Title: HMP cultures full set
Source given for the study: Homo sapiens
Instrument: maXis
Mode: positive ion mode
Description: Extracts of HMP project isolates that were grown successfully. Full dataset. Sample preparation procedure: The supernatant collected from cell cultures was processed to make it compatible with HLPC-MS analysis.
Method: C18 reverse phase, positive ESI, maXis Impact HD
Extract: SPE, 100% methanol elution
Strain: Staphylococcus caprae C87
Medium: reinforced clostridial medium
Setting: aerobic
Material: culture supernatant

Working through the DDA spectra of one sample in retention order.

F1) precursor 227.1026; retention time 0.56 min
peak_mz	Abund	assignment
78.0679	4
84.0439	16	C4H6NO+
84.0818	9	C5H10N+
86.0963	17	C5H12N+
112.0913	5
116.0710	8	C5H10NO2+
120.0805	10
125.0698	12	C6H9N2O+
131.0557	4
181.0961	50	C9H13N2O2+ (CH2O2 lost)
181.1374	5
183.1101	5
183.1510	6
193.1479	4
209.0913	100	C10H13N2O3+ (H2O lost)
210.0944	17
211.1087	8
211.1419	6
Which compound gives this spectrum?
Likely formula C10H14N2O4 ([M+H]+, ion C10H15N2O4+). Estimated probability 0.87.

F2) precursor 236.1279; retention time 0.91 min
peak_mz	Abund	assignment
118.0654	5	C8H8N+
119.0730	16	C8H9N+•
120.0790	6
172.1105	6	C12H14N+ (CH2O2 + H2O lost)
190.1227	100	C12H16NO+ (CH2O2 lost)
191.1252	13
236.1283	37	precursor
Identity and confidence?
Likely formula C13H17NO3 ([M+H]+, ion C13H18NO3+). Estimated probability 0.96.
Candidates for C13H17NO3 [M+H]+, with the chance of each: CC(=O)C(C)NC(Cc1ccccc1)C(=O)O (in silico), p=0.19 | none of these, p=0.81

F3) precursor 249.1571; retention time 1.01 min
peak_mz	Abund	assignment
76.0411	6
83.0600	9	C4H7N2+
84.0772	5
86.0968	7	C5H12N+
105.0301	6	C5H6NaO+
110.0714	7
116.0704	7	C5H10NO2+
129.0942	6
130.0662	8
136.0727	100	C6H11NNaO+
137.0756	13
140.0725	6
145.0847	7
146.0215	6
149.0171	7
163.0273	6
179.0553	6
195.0253	6
195.0745	8
197.1345	6
202.0792	6
203.0730	5
204.0694	9
205.8998	5
206.0785	6
214.1332	10
221.1274	7
230.1294	9
Best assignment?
Composition C12H22N2NaO2+; not identified further. Another ion of the same compound would help confirm this. Estimated probability 0.97.

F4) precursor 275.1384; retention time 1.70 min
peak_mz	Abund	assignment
86.0962	11	C5H12N+
115.0547	7	C9H7+
118.0645	6	C8H8N+
120.0800	7
129.1007	9
132.0798	24	C9H10N+
133.0870	5
142.0637	6	C10H8N+
143.0733	10
144.0654	10	C6H10NO3+
146.0598	25	C9H8NO+
147.0630	6
158.0833	8
182.0818	4	C9H12NO3+ (C6H7N lost)
188.0706	100	C11H10NO2+ (C4H9NO lost)
189.0730	15
229.1275	10
257.1263	5	C15H17N2O2+ (H2O lost)
275.1394	21	precursor
What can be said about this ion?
Composition C15H19N2O3+; not identified further. Estimated probability 0.96.

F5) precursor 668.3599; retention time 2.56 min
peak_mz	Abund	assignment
86.0951	8	C5H12N+
120.0802	4
125.0696	5	C6H9N2O+
155.0798	5
167.0808	11	C8H11N2O2+
184.1078	10	C8H14N3O2+
195.0759	5	C9H11N2O3+
201.1242	8	C9H17N2O3+
212.1015	36	C9H14N3O3+
229.1534	62	C11H21N2O3+
230.1558	6
239.1362	5
244.1295	6
309.1448	10
326.1692	6
341.1816	11
423.2266	6
440.2498	100
441.2521	20
651.3297	5	C30H47N6O10+ (NH3 lost)
668.3608	11	precursor
Best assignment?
Likely formula C30H49N7O10 ([M+H]+, ion C30H50N7O10+). Estimated probability 0.96.

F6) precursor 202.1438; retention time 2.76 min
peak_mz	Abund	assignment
86.0962	95	C5H12N+
87.0965	5
132.1018	100	C6H14NO2+ (C4H6O lost)
156.1378	18	C9H18NO+ (CH2O2 lost)
Identity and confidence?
Likely formula C10H19NO3 ([M+H]+, ion C10H20NO3+). Class: Carboxylic acids and derivatives. Estimated probability 0.99.

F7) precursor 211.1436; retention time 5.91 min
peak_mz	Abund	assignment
86.0963	29	C5H12N+
98.0580	11
136.9901	10
138.1151	9
141.0681	7
146.9164	7
167.1151	9
183.1482	27	C10H19N2O+ (CO lost)
195.0580	7
206.9313	11
211.1430	100	precursor
Identity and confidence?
Likely formula C11H18N2O2 ([M+H]+, ion C11H19N2O2+). Estimated probability 0.95.
Candidates for C11H18N2O2 [M+H]+, with the chance of each: Cyclo(proline-leucine), CC(C)CC1NC(=O)C2CCCN2C1=O, p=0.34 | CCCCC1NC(=O)C2CCCN2C1=O, p=0.05 | none of these, p=0.61
